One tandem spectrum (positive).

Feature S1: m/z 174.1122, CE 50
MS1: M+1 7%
47.0463 45
58.0652 163 C3H8N+ loss of C5H8O3
114.0914 236 C6H12NO+ loss of C2H4O2
129.0771 54
174.1125 999 C8H16NO3+ precursor
ID: Composition C8H16NO3+; not identified further. Confidence 0.99. Observed at 7.3 min.
Chance of each structure for C8H16NO3 [M]+: (4,4-dimethylmorpholin-4-ium-2-yl) acetate, CC(=O)OC1C[N+](C)(C)CCO1 (13%); COC(=O)C1CC(O)C[N+]1(C)C (in silico) (3%); other (84%)

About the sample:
Organism or sample type: Homo sapiens (uninfected)
Mass spectrometer: Thermo Orbitrap Exploris 240
Dose: 41 µM
Material: red blood cells
Health: uninfected
Time: 12 h
Run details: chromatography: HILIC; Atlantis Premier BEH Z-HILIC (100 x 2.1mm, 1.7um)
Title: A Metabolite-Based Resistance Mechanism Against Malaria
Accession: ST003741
